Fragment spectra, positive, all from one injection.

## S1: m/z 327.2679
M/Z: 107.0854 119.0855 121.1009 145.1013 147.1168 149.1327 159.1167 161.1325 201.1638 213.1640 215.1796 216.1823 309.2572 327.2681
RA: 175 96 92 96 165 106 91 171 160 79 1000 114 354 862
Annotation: Fragment formulas: 309.2572 C23H33+, 215.1796 C16H23+. Composition C23H35O+; not identified further. Confidence 1.00. Retention 5.1 min.
Possible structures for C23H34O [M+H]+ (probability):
- C=C1C=CCC23CCC4C(CCC5CC(O)CCC54C)C2CCC13, p=0.07
- C#CC(C)C1CCC2C3CC=C4CC(O)CCC4(C)C3CCC12C, p=0.06
- CC1CC(O)CC2CCC3=C4CCC5CCCCC5C4=CCC3C12, p=0.03
- none of these, p=0.84

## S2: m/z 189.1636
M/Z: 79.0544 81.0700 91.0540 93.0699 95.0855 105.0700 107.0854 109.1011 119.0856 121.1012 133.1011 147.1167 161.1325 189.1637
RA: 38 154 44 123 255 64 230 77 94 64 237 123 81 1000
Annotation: Fragments: 133.1011 C10H13+, 95.0855 C7H11+. Composition C14H21+; not identified further. Confidence 1.00. Retention 5.1 min.

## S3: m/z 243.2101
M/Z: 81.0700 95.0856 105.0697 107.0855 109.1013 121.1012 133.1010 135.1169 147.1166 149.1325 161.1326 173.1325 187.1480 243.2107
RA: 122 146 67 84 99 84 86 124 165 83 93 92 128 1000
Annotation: Assigned ions: 187.1480 C14H19+, 147.1166 C11H15+, 95.0856 C7H11+. Composition C18H27+; not identified further. Confidence 1.00. Retention 5.1 min.

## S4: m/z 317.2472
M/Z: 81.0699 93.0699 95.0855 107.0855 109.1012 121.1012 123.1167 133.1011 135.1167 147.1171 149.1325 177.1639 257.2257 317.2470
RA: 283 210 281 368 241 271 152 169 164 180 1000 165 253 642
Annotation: Main product ions: 149.1325 C11H17+, 107.0855 C8H11+, 95.0855 C7H11+, 81.0699 C6H9+. Composition C21H33O2+; not identified further. Confidence 1.00. Retention 5.3 min.

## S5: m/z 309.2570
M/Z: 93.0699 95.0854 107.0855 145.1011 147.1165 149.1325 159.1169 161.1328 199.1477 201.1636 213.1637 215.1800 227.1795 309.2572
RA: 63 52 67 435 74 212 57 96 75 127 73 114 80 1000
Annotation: Composition C23H33+; not identified further. May be an in-source fragment. Confidence 0.96. Retention 5.4 min.

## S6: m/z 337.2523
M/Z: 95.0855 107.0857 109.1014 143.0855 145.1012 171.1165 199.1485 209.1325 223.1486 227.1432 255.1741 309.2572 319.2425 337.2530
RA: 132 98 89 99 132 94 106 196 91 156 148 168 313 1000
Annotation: Assigned ions: 319.2425 C24H31+, 309.2572 C23H33+, 209.1325 C16H17+. Composition C24H33O+; not identified further. Confidence 0.96. Retention 5.4 min.

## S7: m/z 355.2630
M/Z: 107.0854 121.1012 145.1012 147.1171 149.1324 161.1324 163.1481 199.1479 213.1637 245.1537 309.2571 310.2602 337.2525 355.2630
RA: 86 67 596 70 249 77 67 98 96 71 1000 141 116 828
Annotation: Fragment formulas: 337.2525 C24H33O+, 309.2571 C23H33+, 213.1637 C16H21+, 199.1479 C15H19+, 149.1324 C11H17+, 145.1012 C11H13+. Composition C24H35O2+; not identified further. Confidence 1.00. Retention 5.4 min.

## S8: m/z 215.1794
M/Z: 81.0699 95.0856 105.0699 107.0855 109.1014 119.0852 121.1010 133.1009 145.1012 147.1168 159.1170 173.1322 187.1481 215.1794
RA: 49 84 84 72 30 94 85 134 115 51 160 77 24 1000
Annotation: Fragments: 159.1170 C12H15+, 145.1012 C11H13+, 133.1009 C10H13+. Composition C16H23+; not identified further. Confidence 1.00. Retention 5.7 min.

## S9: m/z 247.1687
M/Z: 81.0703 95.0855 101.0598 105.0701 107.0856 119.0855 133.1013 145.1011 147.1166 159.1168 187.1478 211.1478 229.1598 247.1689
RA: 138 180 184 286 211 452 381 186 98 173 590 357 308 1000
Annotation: Fragments: 187.1478 C14H19+, 133.1013 C10H13+, 119.0855 C9H11+. Composition C16H23O2+; not identified further. Confidence 1.00. Retention 5.7 min.

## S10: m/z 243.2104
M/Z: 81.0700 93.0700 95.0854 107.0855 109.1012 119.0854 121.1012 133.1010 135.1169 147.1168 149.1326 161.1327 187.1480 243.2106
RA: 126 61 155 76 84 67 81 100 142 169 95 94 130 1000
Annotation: Assigned ions: 147.1168 C11H15+, 95.0854 C7H11+. Composition C18H27+; not identified further. Confidence 1.00. Retention 5.7 min.

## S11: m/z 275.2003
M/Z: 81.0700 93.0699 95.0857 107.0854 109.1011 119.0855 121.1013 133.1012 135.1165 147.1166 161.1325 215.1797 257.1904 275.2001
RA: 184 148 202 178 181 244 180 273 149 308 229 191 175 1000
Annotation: Composition C18H27O2+; not identified further. Confidence 1.00. Retention 5.8 min.

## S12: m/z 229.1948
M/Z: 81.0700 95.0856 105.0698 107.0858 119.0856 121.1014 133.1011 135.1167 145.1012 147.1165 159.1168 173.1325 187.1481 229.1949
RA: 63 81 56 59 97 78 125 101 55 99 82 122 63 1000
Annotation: Main product ions: 173.1325 C13H17+, 147.1165 C11H15+, 135.1167 C10H15+, 133.1011 C10H13+. Composition C17H25+; not identified further. Confidence 0.99. Retention 5.8 min.

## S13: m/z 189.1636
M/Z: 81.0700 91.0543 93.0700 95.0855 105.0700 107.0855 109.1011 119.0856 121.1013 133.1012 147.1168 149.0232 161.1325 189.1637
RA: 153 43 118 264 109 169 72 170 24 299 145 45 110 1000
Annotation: Peaks explained: 133.1012 C10H13+, 95.0855 C7H11+. Composition C14H21+; not identified further. Confidence 1.00. Retention 5.8 min.

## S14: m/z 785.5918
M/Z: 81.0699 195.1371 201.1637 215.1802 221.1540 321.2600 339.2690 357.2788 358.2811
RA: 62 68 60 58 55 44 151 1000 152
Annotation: Assigned ions: 357.2788 C24H37O2+, 339.2690 C24H35O+. Composition C48H81O8+; not identified further. Confidence 0.99. Retention 5.8 min.
Possible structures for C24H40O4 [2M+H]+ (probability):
- Deoxycholic acid, CC(CCC(=O)O)C1CCC2C3CCC4CC(O)CCC4(C)C3CC(O)C12C, p=0.30
- none of these, p=0.70

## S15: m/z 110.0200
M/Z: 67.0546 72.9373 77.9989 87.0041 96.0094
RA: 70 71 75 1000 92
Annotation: No annotation. Retention 5.9 min.

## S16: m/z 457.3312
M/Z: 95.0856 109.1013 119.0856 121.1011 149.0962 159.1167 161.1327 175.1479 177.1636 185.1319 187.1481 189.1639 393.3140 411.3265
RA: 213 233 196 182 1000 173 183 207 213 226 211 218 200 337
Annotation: Main product ions: 411.3265 C28H43O2+, 185.1319 C14H17+, 149.0962 C10H13O+, 109.1013 C8H13+. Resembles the [M+H]+ spectrum of Betulonic acid (C=C(C)C1CCC2(C(=O)O)CCC3(C)C(CCC4C5(C)CCC(=O)C(C)(C)C5CCC43C)C12, m/z 455.3520); the precursor differs by +O -CH2. That gives C29H44O4 ([M+H]+). The scaffold is a hypothesis. Retention 6.1 min.

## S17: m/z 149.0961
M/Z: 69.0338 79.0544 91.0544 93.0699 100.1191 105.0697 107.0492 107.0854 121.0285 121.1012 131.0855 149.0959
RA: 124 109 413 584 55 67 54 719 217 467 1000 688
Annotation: Assigned ions: 131.0855 C10H11+, 121.1012 C9H13+, 107.0854 C8H11+, 93.0699 C7H9+, 91.0544 C7H7+, 69.0338 C4H5O+. Composition C10H13O+; not identified further. Confidence 1.00. Retention 6.1 min.

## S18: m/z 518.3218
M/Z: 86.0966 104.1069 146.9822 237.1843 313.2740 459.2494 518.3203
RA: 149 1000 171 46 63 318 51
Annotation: [M+Na]+ of LPC 16:0, C24H50NO7P; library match, given at the level the spectrum supports. Retention 6.2 min.

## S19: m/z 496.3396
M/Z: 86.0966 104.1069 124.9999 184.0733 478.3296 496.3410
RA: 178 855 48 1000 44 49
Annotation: Fragments: 184.0733 C5H15NO4P+, 104.1069 C5H14NO+, 86.0966 C5H12N+. Lipid: LPC 16:0 (C24H50NO7P, [M+H]+). Retention 6.3 min.

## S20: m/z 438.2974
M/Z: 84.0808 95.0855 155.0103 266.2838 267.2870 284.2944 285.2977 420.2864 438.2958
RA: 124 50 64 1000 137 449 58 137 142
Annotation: Assigned ions: 420.2864 C21H43NO5P+, 284.2944 C18H38NO+, 266.2838 C18H36N+. C21H44NO6P, [M+H]+: LPE O-16:1 or an isomer (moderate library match). Retention 6.4 min.

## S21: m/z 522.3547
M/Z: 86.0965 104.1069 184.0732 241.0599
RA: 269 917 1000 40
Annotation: Fragments: 184.0732 C5H15NO4P+, 104.1069 C5H14NO+, 86.0965 C5H12N+. Lipid: LPC 18:1 (C26H52NO7P, [M+H]+). The chain is known only by its carbons and double bonds. Retention 6.4 min.

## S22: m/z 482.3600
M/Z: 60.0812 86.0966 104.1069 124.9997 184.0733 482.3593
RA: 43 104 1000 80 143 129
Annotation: Diagnostic: 184.0733 phosphocholine head group, 104.1069 choline. LPC O-16:0, C24H52NO6P, [M+H]+ (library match). The spectrum gives chain length, not branching or attachment site. Retention 6.4 min.

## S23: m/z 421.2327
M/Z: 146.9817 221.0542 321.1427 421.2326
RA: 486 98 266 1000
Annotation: Peaks explained: 321.1427 C12H27NaO6P+, 146.9817 C2H5NaO4P+. Ion C18H39NaO7P+, likely [M+Na]+ of C18H39O7P; structure open. Confidence 1.00. Retention 6.5 min.
Possible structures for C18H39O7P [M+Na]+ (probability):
- Tri(butoxyethyl)phosphate, CCCCOCCOP(=O)(OCCOCCCC)OCCOCCCC, p=0.17
- none of these, p=0.83

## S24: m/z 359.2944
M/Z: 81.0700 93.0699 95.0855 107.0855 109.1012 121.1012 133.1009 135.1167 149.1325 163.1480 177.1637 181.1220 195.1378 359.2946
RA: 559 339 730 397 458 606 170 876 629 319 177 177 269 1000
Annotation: Fragment formulas: 149.1325 C11H17+, 135.1167 C10H15+, 95.0855 C7H11+. [M+H-H2O]+ of Lithocholic acid (C24H40O3); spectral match. CC(CCC(=O)O)C1CCC2C3CCC4CC(O)CCC4(C)C3CCC12C. Retention 6.7 min.

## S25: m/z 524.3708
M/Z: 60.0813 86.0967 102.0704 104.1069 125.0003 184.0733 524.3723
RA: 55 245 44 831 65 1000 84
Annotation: Fragments: 184.0733 C5H15NO4P+, 104.1069 C5H14NO+. lysophosphatidylcholine; LPC 18:0; C26H54NO7P; [M+H]+. The spectrum gives chain length, not branching or attachment site. Retention 6.9 min.

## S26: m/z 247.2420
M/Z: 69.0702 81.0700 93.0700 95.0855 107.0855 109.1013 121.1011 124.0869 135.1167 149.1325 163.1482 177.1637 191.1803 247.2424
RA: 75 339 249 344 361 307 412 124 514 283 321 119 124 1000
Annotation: Composition C18H31+; not identified further. Confidence 1.00. Retention 6.9 min.

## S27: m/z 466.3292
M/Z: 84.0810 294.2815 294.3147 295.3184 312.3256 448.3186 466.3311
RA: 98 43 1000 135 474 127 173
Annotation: Peaks explained: 448.3186 C23H47NO5P+, 312.3256 C20H42NO+, 294.3147 C20H40N+, 84.0810 C5H10N+. Ion C23H49NO6P+, likely [M+H]+ of C23H48NO6P; structure open. Confidence 0.97. Retention 7.0 min.
Possible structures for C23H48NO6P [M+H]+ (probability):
- CCCCCCCCC=CCCCCCCCCNCCOP(=O)(O)OCC(O)CO (in silico), p=0.09
- none of these, p=0.91

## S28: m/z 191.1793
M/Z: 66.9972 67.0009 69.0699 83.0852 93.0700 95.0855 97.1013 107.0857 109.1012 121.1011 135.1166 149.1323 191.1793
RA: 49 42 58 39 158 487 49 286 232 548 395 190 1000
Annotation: Fragment formulas: 135.1166 C10H15+, 121.1011 C9H13+, 95.0855 C7H11+. Composition C14H23+; not identified further. Confidence 1.00. Retention 7.5 min.

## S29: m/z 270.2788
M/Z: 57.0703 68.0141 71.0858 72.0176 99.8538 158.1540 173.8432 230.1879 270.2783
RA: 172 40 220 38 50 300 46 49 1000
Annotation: Main product ions: 158.1540 C9H20NO+, 71.0858 C5H11+. Ion C17H36NO+, likely [M+H]+ of C17H35NO; structure open. Confidence 0.95. Retention 7.8 min.
Possible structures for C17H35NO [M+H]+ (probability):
- N,N-bis(2-ethylhexyl)formamide, CCCCC(CC)CN(C=O)CC(CC)CCCC, p=0.28
- N,N-dioctylformamide, CCCCCCCCN(C=O)CCCCCCCC, p=0.06
- N-octylnonanamide, CCCCCCCCNC(=O)CCCCCCCC, p=0.04
- none of these, p=0.62

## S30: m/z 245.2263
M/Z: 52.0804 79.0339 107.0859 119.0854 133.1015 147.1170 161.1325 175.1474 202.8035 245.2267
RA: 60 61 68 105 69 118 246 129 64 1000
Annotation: Fragment formulas: 175.1474 C13H19+, 161.1325 C12H17+, 147.1170 C11H15+. Composition C18H29+; not identified further. Confidence 1.00. Retention 7.9 min.

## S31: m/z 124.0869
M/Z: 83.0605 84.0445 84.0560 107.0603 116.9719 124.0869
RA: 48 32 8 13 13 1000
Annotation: Composition C6H10N3+; not identified further. Likely class: Diazines. Confidence 1.00. Retention 9.4 min.

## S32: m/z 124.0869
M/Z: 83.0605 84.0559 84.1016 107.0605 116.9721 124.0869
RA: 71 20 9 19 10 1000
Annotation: Assigned ions: 84.0559 C3H6N3+, 83.0605 C4H7N2+. Composition C6H10N3+; not identified further. Confidence 1.00. Retention 11.1 min.

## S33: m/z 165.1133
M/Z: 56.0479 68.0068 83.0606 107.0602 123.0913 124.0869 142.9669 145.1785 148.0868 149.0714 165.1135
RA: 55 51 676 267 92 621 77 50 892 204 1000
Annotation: Main product ions: 148.0868 C8H10N3+, 124.0869 C6H10N3+, 83.0606 C4H7N2+. Composition C8H13N4+; not identified further. Confidence 1.00. Retention 11.7 min.

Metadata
Source: Rattus
MS platform: Q Exactive
Preparation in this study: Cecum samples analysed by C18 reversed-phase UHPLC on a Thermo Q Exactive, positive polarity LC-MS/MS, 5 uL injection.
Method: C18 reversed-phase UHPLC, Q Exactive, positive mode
Material: cecum
Dataset: SEED - Rat Cecum
